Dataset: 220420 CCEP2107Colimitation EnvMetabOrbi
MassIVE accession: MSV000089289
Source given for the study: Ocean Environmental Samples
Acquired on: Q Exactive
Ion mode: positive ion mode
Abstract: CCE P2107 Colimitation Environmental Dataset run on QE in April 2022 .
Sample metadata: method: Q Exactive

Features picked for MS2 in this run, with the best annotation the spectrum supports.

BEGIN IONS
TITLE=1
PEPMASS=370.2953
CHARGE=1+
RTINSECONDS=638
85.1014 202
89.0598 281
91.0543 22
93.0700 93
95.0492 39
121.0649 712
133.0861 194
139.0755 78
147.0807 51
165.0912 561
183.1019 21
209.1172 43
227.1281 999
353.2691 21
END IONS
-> Ion C21H40NO4+, likely [M+NH4]+ of C21H36O4; structure open. Class: Phenol ethers.
Peak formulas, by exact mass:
  85.1014 C6H13+
  93.0700 C7H9+
  121.0649 C8H9O+
  139.0755 C8H11O2+
  147.0807 C10H11O+
  165.0912 C10H13O2+
  227.1281 C12H19O4+ loss of C9H21N
Chance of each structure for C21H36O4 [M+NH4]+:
  CCCCCCC(C)(C)c1ccc(OCCOCCOCCO)cc1 (0.29)
  none of these (0.71)

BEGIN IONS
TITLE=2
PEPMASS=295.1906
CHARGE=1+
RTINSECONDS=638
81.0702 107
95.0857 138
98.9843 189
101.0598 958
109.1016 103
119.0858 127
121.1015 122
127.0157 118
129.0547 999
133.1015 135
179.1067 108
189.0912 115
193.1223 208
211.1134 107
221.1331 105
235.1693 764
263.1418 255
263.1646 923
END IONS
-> Ion C17H27O4+, likely [M+H]+ of C17H26O4; structure open.
Peak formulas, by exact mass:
  81.0702 C6H9+
  95.0857 C7H11+
  101.0598 C5H9O2+ loss of C12H18O2
  109.1016 C8H13+ loss of C9H14O4
  119.0858 C9H11+ loss of C8H16O4
  121.1015 C9H13+ loss of C8H14O4
  129.0547 C6H9O3+ loss of C11H18O
  133.1015 C10H13+ loss of C7H14O4
  179.1067 C11H15O2+ loss of C6H12O2
  193.1223 C12H17O2+ loss of C5H10O2
  235.1693 C15H23O2+ loss of C2H4O2
  263.1646 C16H23O3+ loss of CH4O

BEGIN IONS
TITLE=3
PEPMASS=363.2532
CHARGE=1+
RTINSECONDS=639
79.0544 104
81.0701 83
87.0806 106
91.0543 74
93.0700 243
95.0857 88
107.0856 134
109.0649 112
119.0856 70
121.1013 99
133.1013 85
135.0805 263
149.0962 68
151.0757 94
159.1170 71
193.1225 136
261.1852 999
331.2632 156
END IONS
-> Composition C22H35O4+; not identified further.
Peak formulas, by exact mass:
  79.0544 C6H7+
  81.0701 C6H9+
  87.0806 C5H11O+
  91.0543 C7H7+
  93.0700 C7H9+
  95.0857 C7H11+
  107.0856 C8H11+
  109.0649 C7H9O+
  119.0856 C9H11+
  121.1013 C9H13+
  133.1013 C10H13+
  135.0805 C9H11O+
  149.0962 C10H13O+
  151.0757 C9H11O2+
  159.1170 C12H15+
  193.1225 C12H17O2+ loss of C10H18O2
  261.1852 C17H25O2+ loss of C5H10O2

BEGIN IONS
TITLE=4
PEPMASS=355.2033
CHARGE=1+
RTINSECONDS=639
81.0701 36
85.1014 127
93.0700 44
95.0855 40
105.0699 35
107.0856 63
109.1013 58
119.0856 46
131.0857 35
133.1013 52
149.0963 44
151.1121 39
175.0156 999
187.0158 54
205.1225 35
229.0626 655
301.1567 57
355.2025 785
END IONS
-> Ion C19H32O4P+, likely [M+H]+ of C19H31O4P; structure open. Class: Organic phosphoric acids and derivatives.
Peak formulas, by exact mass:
  85.1014 C6H13+
  93.0700 C7H9+
  95.0855 C7H11+
  107.0856 C8H11+
  109.1013 C8H13+
  119.0856 C9H11+
  133.1013 C10H13+
  149.0963 C10H13O+
  175.0156 C6H8O4P+ loss of C13H24
  187.0158 C7H8O4P+ loss of C12H24
  229.0626 C10H14O4P+ loss of C9H18
  301.1567 C15H26O4P+ loss of C4H6
  355.2025 precursor

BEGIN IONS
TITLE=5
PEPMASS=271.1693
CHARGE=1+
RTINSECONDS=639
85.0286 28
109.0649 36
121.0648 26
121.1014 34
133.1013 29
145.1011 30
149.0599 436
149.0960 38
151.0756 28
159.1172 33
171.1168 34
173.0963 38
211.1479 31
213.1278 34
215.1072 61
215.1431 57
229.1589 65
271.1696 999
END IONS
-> Composition C18H23O2+; not identified further.
Peak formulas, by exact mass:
  85.0286 C4H5O2+ loss of C14H18
  109.0649 C7H9O+ loss of C11H14O
  121.0648 C8H9O+ loss of C10H14O
  121.1014 C9H13+ loss of C9H10O2
  133.1013 C10H13+ loss of C8H10O2
  145.1011 C11H13+ loss of C7H10O2
  149.0599 C9H9O2+ loss of C9H14
  149.0960 C10H13O+ loss of C8H10O
  151.0756 C9H11O2+ loss of C9H12
  159.1172 C12H15+ loss of C6H8O2
  171.1168 C13H15+ loss of C5H8O2
  173.0963 C12H13O+ loss of C6H10O
  211.1479 C16H19+ loss of C2H4O2
  213.1278 C15H17O+ loss of C3H6O
  215.1072 C14H15O2+ loss of C4H8
  215.1431 C15H19O+ loss of C3H4O
  229.1589 C16H21O+ loss of C2H2O
  271.1696 precursor

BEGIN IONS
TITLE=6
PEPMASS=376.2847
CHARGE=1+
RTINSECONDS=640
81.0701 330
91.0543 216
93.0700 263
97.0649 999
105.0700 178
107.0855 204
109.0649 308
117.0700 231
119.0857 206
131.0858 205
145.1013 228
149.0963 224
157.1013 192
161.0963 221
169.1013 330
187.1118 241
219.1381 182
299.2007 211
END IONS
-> Composition C23H38NO3+; not identified further.
Peak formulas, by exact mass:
  81.0701 C6H9+
  91.0543 C7H7+
  93.0700 C7H9+
  97.0649 C6H9O+
  105.0700 C8H9+
  107.0855 C8H11+
  109.0649 C7H9O+
  117.0700 C9H9+
  119.0857 C9H11+
  131.0858 C10H11+
  145.1013 C11H13+
  149.0963 C10H13O+
  157.1013 C12H13+
  161.0963 C11H13O+
  169.1013 C13H13+
  187.1118 C13H15O+ loss of C10H23NO2
  219.1381 C14H19O2+ loss of C9H19NO
  299.2007 C20H27O2+ loss of C3H11NO

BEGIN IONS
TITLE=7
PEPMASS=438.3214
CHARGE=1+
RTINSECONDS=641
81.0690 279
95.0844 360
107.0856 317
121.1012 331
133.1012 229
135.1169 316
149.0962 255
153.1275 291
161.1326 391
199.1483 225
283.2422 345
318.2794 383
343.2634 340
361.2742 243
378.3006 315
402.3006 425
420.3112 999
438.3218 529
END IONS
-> Composition C25H44NO5+; not identified further.
Peak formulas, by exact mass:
  81.0690 C6H9+
  107.0856 C8H11+
  121.1012 C9H13+
  133.1012 C10H13+
  135.1169 C10H15+
  149.0962 C10H13O+
  153.1275 C10H17O+
  161.1326 C12H17+
  199.1483 C15H19+
  318.2794 C21H36NO+ loss of C4H8O4
  343.2634 C23H35O2+ loss of C2H9NO3
  361.2742 C23H37O3+ loss of C2H7NO2
  378.3006 C23H40NO3+ loss of C2H4O2
  402.3006 C25H40NO3+ loss of 2 H2O
  420.3112 C25H42NO4+ loss of H2O
  438.3218 precursor

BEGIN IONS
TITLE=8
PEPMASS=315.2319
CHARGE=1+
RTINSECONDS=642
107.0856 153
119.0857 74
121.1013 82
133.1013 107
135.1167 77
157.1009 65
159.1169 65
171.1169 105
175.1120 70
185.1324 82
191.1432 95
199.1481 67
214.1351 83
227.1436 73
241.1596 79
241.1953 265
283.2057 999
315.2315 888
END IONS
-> Composition C21H31O2+; not identified further.
Peak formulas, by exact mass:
  107.0856 C8H11+
  119.0857 C9H11+ loss of C12H20O2
  121.1013 C9H13+ loss of C12H18O2
  133.1013 C10H13+ loss of C11H18O2
  135.1167 C10H15+ loss of C11H16O2
  157.1009 C12H13+ loss of C9H18O2
  159.1169 C12H15+ loss of C9H16O2
  171.1169 C13H15+ loss of C8H16O2
  175.1120 C12H15O+ loss of C9H16O
  185.1324 C14H17+ loss of C7H14O2
  191.1432 C13H19O+ loss of C8H12O
  199.1481 C15H19+ loss of C6H12O2
  227.1436 C16H19O+ loss of C5H12O
  241.1596 C17H21O+ loss of C4H10O
  241.1953 C18H25+ loss of C3H6O2
  283.2057 C20H27O+ loss of CH4O
  315.2315 precursor

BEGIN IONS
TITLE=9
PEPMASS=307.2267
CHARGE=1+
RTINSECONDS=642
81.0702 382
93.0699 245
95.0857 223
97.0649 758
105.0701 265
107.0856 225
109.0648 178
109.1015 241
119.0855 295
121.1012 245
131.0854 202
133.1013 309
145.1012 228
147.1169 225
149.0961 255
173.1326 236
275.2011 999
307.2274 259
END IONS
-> Level 3: related to the [M+H]+ ion of 8-[3-oxo-2-[(E)-pent-2-enyl]cyclopenten-1-yl]octanoic acid, CCC=CCC1=C(CCCCCCCC(=O)O)CCC1=O, with +CH2 (+14.0157 Da). Ion C19H31O3+, neutral C19H30O3. Most simply one more CH2 (methylated form or homolog), position undetermined. The scaffold is a hypothesis.
Peak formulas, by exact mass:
  81.0702 C6H9+
  93.0699 C7H9+
  95.0857 C7H11+
  97.0649 C6H9O+
  105.0701 C8H9+
  107.0856 C8H11+
  109.0648 C7H9O+ loss of C12H22O2
  109.1015 C8H13+ loss of C11H18O3
  119.0855 C9H11+ loss of C10H20O3
  121.1012 C9H13+ loss of C10H18O3
  131.0854 C10H11+ loss of C9H20O3
  133.1013 C10H13+ loss of C9H18O3
  145.1012 C11H13+ loss of C8H18O3
  147.1169 C11H15+ loss of C8H16O3
  149.0961 C10H13O+ loss of C9H18O2
  173.1326 C13H17+ loss of C6H14O3
  275.2011 C18H27O2+ loss of CH4O
  307.2274 precursor

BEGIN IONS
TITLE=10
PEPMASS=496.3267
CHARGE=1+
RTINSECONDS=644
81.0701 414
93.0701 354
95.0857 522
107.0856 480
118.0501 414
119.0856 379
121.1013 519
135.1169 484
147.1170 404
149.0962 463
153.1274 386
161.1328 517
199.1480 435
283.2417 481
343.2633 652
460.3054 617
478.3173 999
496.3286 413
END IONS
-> Composition C27H46NO7+; not identified further.
Peak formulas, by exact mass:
  81.0701 C6H9+
  93.0701 C7H9+
  95.0857 C7H11+
  107.0856 C8H11+
  118.0501 C4H8NO3+
  119.0856 C9H11+
  121.1013 C9H13+
  135.1169 C10H15+
  147.1170 C11H15+
  149.0962 C10H13O+
  153.1274 C10H17O+
  161.1328 C12H17+
  199.1480 C15H19+
  283.2417 C21H31+
  343.2633 C23H35O2+ loss of C4H11NO5
  460.3054 C27H42NO5+ loss of 2 H2O
  478.3173 C27H44NO6+ loss of H2O
  496.3286 precursor

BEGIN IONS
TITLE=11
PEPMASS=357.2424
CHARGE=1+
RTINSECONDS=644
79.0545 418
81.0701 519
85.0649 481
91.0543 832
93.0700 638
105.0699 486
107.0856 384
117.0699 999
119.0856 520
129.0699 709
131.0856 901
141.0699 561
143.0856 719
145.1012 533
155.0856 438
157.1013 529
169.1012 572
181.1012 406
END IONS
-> Composition C23H33O3+; not identified further.
Peak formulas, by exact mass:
  79.0545 C6H7+
  81.0701 C6H9+
  85.0649 C5H9O+
  91.0543 C7H7+
  93.0700 C7H9+
  105.0699 C8H9+
  107.0856 C8H11+
  117.0699 C9H9+
  119.0856 C9H11+
  129.0699 C10H9+
  131.0856 C10H11+
  141.0699 C11H9+
  143.0856 C11H11+
  145.1012 C11H13+
  155.0856 C12H11+
  157.1013 C12H13+
  169.1012 C13H13+ loss of C10H20O3
  181.1012 C14H13+ loss of C9H20O3

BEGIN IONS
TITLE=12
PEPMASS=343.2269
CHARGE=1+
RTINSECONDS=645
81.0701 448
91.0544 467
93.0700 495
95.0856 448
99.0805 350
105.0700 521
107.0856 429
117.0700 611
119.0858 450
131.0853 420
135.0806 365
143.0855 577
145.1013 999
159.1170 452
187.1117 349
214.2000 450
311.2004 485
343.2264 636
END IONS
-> Composition C22H31O3+; not identified further.
Peak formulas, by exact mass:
  81.0701 C6H9+
  91.0544 C7H7+
  93.0700 C7H9+
  95.0856 C7H11+
  99.0805 C6H11O+
  105.0700 C8H9+
  107.0856 C8H11+
  117.0700 C9H9+
  119.0858 C9H11+
  131.0853 C10H11+
  135.0806 C9H11O+
  143.0855 C11H11+
  145.1013 C11H13+ loss of C11H18O3
  159.1170 C12H15+ loss of C10H16O3
  187.1117 C13H15O+ loss of C9H16O2
  311.2004 C21H27O2+ loss of CH4O
  343.2264 precursor

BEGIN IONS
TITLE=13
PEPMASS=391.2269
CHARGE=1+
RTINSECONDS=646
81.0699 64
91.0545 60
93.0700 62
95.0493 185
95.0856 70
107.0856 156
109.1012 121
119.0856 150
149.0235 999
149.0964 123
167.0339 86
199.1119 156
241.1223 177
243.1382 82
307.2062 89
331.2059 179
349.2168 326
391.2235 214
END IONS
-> Tentative composition C26H31O3+.
Peak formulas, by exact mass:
  81.0699 C6H9+
  91.0545 C7H7+
  93.0700 C7H9+
  95.0493 C6H7O+
  95.0856 C7H11+
  107.0856 C8H11+
  109.1012 C8H13+
  119.0856 C9H11+
  149.0235 C8H5O3+
  149.0964 C10H13O+
  199.1119 C14H15O+ loss of C12H16O2
  241.1223 C16H17O2+ loss of C10H14O
  243.1382 C16H19O2+ loss of C10H12O
  307.2062 C22H27O+ loss of C4H4O2
  331.2059 C24H27O+ loss of C2H4O2
  349.2168 C24H29O2+ loss of C2H2O
  391.2235 precursor

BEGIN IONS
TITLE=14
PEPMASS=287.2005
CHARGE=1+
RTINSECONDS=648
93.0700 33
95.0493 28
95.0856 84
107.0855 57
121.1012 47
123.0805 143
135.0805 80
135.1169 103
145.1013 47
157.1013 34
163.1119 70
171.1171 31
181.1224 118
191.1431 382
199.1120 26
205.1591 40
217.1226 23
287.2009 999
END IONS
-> Composition C19H27O2+; not identified further.
Peak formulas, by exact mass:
  93.0700 C7H9+ loss of C12H18O2
  95.0493 C6H7O+ loss of C13H20O
  95.0856 C7H11+ loss of C12H16O2
  107.0855 C8H11+ loss of C11H16O2
  121.1012 C9H13+ loss of C10H14O2
  123.0805 C8H11O+ loss of C11H16O
  135.0805 C9H11O+ loss of C10H16O
  135.1169 C10H15+ loss of C9H12O2
  145.1013 C11H13+ loss of C8H14O2
  157.1013 C12H13+ loss of C7H14O2
  163.1119 C11H15O+ loss of C8H12O
  171.1171 C13H15+ loss of C6H12O2
  181.1224 C11H17O2+ loss of C8H10
  191.1431 C13H19O+ loss of C6H8O
  199.1120 C14H15O+ loss of C5H12O
  205.1591 C14H21O+ loss of C5H6O
  217.1226 C14H17O2+ loss of C5H10
  287.2009 precursor

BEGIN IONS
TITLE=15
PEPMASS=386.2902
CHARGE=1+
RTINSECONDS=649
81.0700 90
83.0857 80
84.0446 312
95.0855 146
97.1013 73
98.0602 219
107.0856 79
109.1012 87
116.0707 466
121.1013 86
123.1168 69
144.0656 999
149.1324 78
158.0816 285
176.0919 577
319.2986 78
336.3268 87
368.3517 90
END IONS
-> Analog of aminoadipic-acid-C14:0 (CCCCCCCCCCCCCC(=O)NC(CCCC(=O)O)C(=O)O); mass difference +14.0157, +CH2. So [M+H]+ of C21H39NO5. Reads as one more CH2 (methylated form or homolog). Treat the relationship as a lead only.
Peak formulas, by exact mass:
  81.0700 C6H9+
  83.0857 C6H11+
  84.0446 C4H6NO+
  95.0855 C7H11+
  97.1013 C7H13+
  98.0602 C5H8NO+
  109.1012 C8H13+
  116.0707 C5H10NO2+
  123.1168 C9H15+
  144.0656 C6H10NO3+
  158.0816 C7H12NO3+
  176.0919 C7H14NO4+

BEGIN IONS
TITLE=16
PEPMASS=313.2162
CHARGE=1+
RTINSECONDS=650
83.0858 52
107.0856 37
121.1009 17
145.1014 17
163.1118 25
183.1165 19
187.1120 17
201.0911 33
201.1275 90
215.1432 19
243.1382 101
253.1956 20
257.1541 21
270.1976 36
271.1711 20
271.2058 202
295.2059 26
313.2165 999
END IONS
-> Composition C21H29O2+; not identified further.
Peak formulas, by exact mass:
  83.0858 C6H11+
  107.0856 C8H11+
  121.1009 C9H13+ loss of C12H16O2
  145.1014 C11H13+ loss of C10H16O2
  163.1118 C11H15O+ loss of C10H14O
  183.1165 C14H15+ loss of C7H14O2
  187.1120 C13H15O+ loss of C8H14O
  201.0911 C13H13O2+ loss of C8H16
  201.1275 C14H17O+ loss of C7H12O
  215.1432 C15H19O+ loss of C6H10O
  243.1382 C16H19O2+ loss of C5H10
  253.1956 C19H25+ loss of C2H4O2
  257.1541 C17H21O2+ loss of C4H8
  270.1976 C19H26O+•
  271.2058 C19H27O+ loss of C2H2O
  295.2059 C21H27O+ loss of H2O
  313.2165 precursor

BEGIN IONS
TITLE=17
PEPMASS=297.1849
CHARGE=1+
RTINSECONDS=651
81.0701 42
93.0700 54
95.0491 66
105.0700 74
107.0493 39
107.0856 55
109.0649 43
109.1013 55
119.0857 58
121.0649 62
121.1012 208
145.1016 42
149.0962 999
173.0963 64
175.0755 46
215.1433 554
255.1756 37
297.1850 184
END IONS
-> Composition C20H25O2+; not identified further.
Peak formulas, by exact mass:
  81.0701 C6H9+
  93.0700 C7H9+
  95.0491 C6H7O+
  105.0700 C8H9+ loss of C12H16O2
  107.0856 C8H11+ loss of C12H14O2
  109.0649 C7H9O+ loss of C13H16O
  109.1013 C8H13+ loss of C12H12O2
  119.0857 C9H11+ loss of C11H14O2
  121.0649 C8H9O+ loss of C12H16O
  121.1012 C9H13+ loss of C11H12O2
  145.1016 C11H13+ loss of C9H12O2
  149.0962 C10H13O+ loss of C10H12O
  173.0963 C12H13O+ loss of C8H12O
  175.0755 C11H11O2+ loss of C9H14
  215.1433 C15H19O+ loss of C5H6O
  297.1850 precursor

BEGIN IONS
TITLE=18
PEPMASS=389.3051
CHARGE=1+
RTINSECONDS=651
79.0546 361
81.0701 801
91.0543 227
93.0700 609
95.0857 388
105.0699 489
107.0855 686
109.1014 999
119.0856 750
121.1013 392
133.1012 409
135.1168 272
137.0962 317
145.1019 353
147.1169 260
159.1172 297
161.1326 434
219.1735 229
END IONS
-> Ion C25H41O3+, likely [M+H]+ of C25H40O3; structure open.
Peak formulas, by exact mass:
  79.0546 C6H7+
  81.0701 C6H9+
  91.0543 C7H7+
  93.0700 C7H9+
  95.0857 C7H11+
  105.0699 C8H9+
  107.0855 C8H11+
  109.1014 C8H13+
  119.0856 C9H11+
  121.1013 C9H13+
  133.1012 C10H13+
  135.1168 C10H15+
  137.0962 C9H13O+
  145.1019 C11H13+
  147.1169 C11H15+
  159.1172 C12H15+
  161.1326 C12H17+

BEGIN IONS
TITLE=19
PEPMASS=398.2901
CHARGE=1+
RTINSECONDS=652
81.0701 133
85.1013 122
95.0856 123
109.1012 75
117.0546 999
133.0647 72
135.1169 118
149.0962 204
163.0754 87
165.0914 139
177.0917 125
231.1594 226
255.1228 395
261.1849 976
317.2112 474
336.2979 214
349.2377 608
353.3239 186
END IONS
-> Ion C22H40NO5+, likely [M+NH4]+ of C22H36O5; structure open.
Peak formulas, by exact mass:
  81.0701 C6H9+
  85.1013 C6H13+
  95.0856 C7H11+
  109.1012 C8H13+
  117.0546 C5H9O3+
  133.0647 C9H9O+
  135.1169 C10H15+
  149.0962 C10H13O+
  163.0754 C10H11O2+
  165.0914 C10H13O2+
  177.0917 C11H13O2+
  231.1594 C12H23O4+ loss of C10H17NO
  255.1228 C13H19O5+ loss of C9H21N
  317.2112 C20H29O3+ loss of C2H11NO2
  349.2377 C21H33O4+ loss of CH7NO

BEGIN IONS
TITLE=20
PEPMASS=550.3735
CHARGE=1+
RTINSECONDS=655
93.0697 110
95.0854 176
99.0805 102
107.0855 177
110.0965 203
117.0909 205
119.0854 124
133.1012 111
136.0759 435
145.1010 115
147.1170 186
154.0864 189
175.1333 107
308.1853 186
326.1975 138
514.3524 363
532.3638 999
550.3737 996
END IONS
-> Tentative composition C31H52NO7+.
Peak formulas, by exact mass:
  93.0697 C7H9+
  95.0854 C7H11+
  99.0805 C6H11O+
  107.0855 C8H11+
  110.0965 C7H12N+
  117.0909 C6H13O2+
  119.0854 C9H11+
  133.1012 C10H13+
  136.0759 C8H10NO+
  145.1010 C11H13+
  147.1170 C11H15+
  154.0864 C8H12NO2+
  175.1333 C9H19O3+
  308.1853 C17H26NO4+
  326.1975 C17H28NO5+
  514.3524 C31H48NO5+ loss of 2 H2O
  532.3638 C31H50NO6+ loss of H2O
  550.3737 precursor

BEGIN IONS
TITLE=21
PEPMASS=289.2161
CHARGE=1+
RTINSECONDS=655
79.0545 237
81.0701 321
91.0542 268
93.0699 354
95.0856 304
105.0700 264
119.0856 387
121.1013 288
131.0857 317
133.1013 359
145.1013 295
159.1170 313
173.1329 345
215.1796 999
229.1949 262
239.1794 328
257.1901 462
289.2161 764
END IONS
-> Composition C19H29O2+; not identified further.
Peak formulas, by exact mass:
  79.0545 C6H7+
  81.0701 C6H9+
  91.0542 C7H7+ loss of C12H22O2
  93.0699 C7H9+ loss of C12H20O2
  95.0856 C7H11+ loss of C12H18O2
  105.0700 C8H9+ loss of C11H20O2
  119.0856 C9H11+ loss of C10H18O2
  121.1013 C9H13+ loss of C10H16O2
  131.0857 C10H11+ loss of C9H18O2
  133.1013 C10H13+ loss of C9H16O2
  145.1013 C11H13+ loss of C8H16O2
  159.1170 C12H15+ loss of C7H14O2
  173.1329 C13H17+ loss of C6H12O2
  215.1796 C16H23+ loss of C3H6O2
  229.1949 C17H25+ loss of C2H4O2
  239.1794 C18H23+ loss of CH6O2
  257.1901 C18H25O+ loss of CH4O
  289.2161 precursor

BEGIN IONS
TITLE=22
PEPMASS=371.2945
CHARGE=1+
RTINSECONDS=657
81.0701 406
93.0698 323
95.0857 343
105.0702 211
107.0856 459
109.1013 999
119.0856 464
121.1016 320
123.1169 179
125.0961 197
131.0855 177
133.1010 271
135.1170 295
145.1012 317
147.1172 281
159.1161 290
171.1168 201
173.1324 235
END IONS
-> Composition C25H39O2+; not identified further.
Peak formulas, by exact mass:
  81.0701 C6H9+
  93.0698 C7H9+
  95.0857 C7H11+
  105.0702 C8H9+
  107.0856 C8H11+
  109.1013 C8H13+
  119.0856 C9H11+
  121.1016 C9H13+
  123.1169 C9H15+
  125.0961 C8H13O+
  131.0855 C10H11+
  133.1010 C10H13+
  135.1170 C10H15+
  145.1012 C11H13+
  147.1172 C11H15+
  159.1161 C12H15+
  171.1168 C13H15+
  173.1324 C13H17+ loss of C12H22O2

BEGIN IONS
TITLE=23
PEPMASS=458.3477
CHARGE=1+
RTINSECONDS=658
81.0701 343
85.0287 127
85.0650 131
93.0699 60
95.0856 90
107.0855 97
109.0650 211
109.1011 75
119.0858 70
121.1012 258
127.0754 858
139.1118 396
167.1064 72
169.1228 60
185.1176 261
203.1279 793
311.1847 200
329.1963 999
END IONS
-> Ion C25H48NO6+, likely [M+NH4]+ of C25H44O6; structure open.
Peak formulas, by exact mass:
  81.0701 C6H9+
  85.0287 C4H5O2+
  85.0650 C5H9O+
  93.0699 C7H9+
  95.0856 C7H11+
  107.0855 C8H11+
  109.0650 C7H9O+
  109.1011 C8H13+
  119.0858 C9H11+
  121.1012 C9H13+
  127.0754 C7H11O2+
  139.1118 C9H15O+
  167.1064 C10H15O2+
  169.1228 C10H17O2+
  185.1176 C10H17O3+
  203.1279 C10H19O4+
  329.1963 C17H29O6+ loss of C8H19N

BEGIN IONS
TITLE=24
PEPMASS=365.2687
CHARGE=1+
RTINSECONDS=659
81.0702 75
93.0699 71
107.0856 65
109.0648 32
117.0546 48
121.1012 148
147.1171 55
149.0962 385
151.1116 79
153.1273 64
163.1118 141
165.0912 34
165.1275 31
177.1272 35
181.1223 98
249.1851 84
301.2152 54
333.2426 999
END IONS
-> Composition C22H37O4+; not identified further.
Peak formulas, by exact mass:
  81.0702 C6H9+
  93.0699 C7H9+
  107.0856 C8H11+
  117.0546 C5H9O3+
  121.1012 C9H13+
  147.1171 C11H15+
  149.0962 C10H13O+
  151.1116 C10H15O+
  153.1273 C10H17O+
  163.1118 C11H15O+
  181.1223 C11H17O2+ loss of C11H20O2
  249.1851 C16H25O2+ loss of C6H12O2
  333.2426 C21H33O3+ loss of CH4O

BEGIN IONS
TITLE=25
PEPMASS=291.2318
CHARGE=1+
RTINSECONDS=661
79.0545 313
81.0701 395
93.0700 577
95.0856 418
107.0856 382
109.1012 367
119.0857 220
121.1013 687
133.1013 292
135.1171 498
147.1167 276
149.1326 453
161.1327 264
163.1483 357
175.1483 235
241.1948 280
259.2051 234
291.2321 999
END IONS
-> Composition C19H31O2+; not identified further. Class: Fatty Acyls.
Peak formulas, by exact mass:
  79.0545 C6H7+
  81.0701 C6H9+
  93.0700 C7H9+ loss of C12H22O2
  95.0856 C7H11+ loss of C12H20O2
  107.0856 C8H11+ loss of C11H20O2
  109.1012 C8H13+ loss of C11H18O2
  119.0857 C9H11+ loss of C10H20O2
  121.1013 C9H13+ loss of C10H18O2
  133.1013 C10H13+ loss of C9H18O2
  135.1171 C10H15+ loss of C9H16O2
  147.1167 C11H15+ loss of C8H16O2
  149.1326 C11H17+ loss of C8H14O2
  161.1327 C12H17+ loss of C7H14O2
  163.1483 C12H19+ loss of C7H12O2
  175.1483 C13H19+ loss of C6H12O2
  241.1948 C18H25+ loss of CH6O2
  259.2051 C18H27O+ loss of CH4O
  291.2321 precursor

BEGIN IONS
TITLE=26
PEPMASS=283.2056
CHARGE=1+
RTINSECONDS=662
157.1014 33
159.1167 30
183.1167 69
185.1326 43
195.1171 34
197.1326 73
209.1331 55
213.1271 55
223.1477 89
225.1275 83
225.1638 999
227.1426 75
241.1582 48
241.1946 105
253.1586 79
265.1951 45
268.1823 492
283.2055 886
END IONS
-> Composition C20H27O+; not identified further.
Peak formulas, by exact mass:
  183.1167 C14H15+ loss of C6H12O
  185.1326 C14H17+ loss of C6H10O
  197.1326 C15H17+ loss of C5H10O
  209.1331 C16H17+ loss of C4H10O
  213.1271 C15H17O+ loss of C5H10
  223.1477 C17H19+ loss of C3H8O
  225.1275 C16H17O+ loss of C4H10
  225.1638 C17H21+ loss of C3H6O
  227.1426 C16H19O+ loss of C4H8
  241.1582 C17H21O+ loss of C3H6
  241.1946 C18H25+ loss of C2H2O
  253.1586 C18H21O+ loss of C2H6
  265.1951 C20H25+ loss of H2O
  268.1823 C19H24O+•
  283.2055 precursor

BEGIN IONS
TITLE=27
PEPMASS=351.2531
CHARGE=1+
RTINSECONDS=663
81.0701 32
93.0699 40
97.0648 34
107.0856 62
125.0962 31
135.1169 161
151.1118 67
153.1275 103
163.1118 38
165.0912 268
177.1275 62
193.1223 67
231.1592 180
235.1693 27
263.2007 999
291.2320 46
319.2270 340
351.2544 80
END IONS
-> Ion C21H35O4+, likely [M+H]+ of C21H34O4; structure open.
Peak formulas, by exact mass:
  107.0856 C8H11+
  135.1169 C10H15+
  151.1118 C10H15O+
  153.1275 C10H17O+ loss of C11H18O3
  165.0912 C10H13O2+ loss of C11H22O2
  177.1275 C12H17O+ loss of C9H18O3
  193.1223 C12H17O2+ loss of C9H18O2
  231.1592 C12H23O4+ loss of C9H12
  263.2007 C17H27O2+ loss of C4H8O2
  291.2320 C19H31O2+ loss of C2H4O2
  319.2270 C20H31O3+ loss of CH4O
  351.2544 precursor

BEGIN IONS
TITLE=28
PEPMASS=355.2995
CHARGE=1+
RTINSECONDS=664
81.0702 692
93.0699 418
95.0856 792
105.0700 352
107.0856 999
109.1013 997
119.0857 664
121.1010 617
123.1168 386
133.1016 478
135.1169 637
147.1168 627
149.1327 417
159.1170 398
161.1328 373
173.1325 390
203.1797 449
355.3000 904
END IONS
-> Composition C25H39O+; not identified further.
Peak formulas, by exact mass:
  81.0702 C6H9+
  93.0699 C7H9+
  95.0856 C7H11+
  105.0700 C8H9+
  107.0856 C8H11+
  109.1013 C8H13+
  119.0857 C9H11+
  121.1010 C9H13+
  123.1168 C9H15+
  133.1016 C10H13+
  135.1169 C10H15+
  147.1168 C11H15+
  149.1327 C11H17+
  159.1170 C12H15+ loss of C13H24O
  161.1328 C12H17+ loss of C13H22O
  173.1325 C13H17+ loss of C12H22O
  203.1797 C15H23+ loss of C10H16O
  355.3000 precursor

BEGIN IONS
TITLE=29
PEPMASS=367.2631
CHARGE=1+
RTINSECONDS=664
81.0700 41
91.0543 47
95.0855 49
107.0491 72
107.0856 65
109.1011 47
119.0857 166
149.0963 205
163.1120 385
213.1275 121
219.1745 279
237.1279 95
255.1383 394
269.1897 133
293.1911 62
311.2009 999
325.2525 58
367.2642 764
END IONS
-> Composition C25H35O2+; not identified further.
Peak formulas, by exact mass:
  81.0700 C6H9+
  91.0543 C7H7+
  95.0855 C7H11+
  107.0491 C7H7O+
  107.0856 C8H11+
  109.1011 C8H13+
  119.0857 C9H11+
  149.0963 C10H13O+
  163.1120 C11H15O+
  213.1275 C15H17O+ loss of C10H18O
  219.1745 C15H23O+ loss of C10H12O
  237.1279 C17H17O+ loss of C8H18O
  255.1383 C17H19O2+ loss of C8H16
  269.1897 C19H25O+ loss of C6H10O
  293.1911 C21H25O+ loss of C4H10O
  311.2009 C21H27O2+ loss of C4H8
  325.2525 C23H33O+ loss of C2H2O
  367.2642 precursor
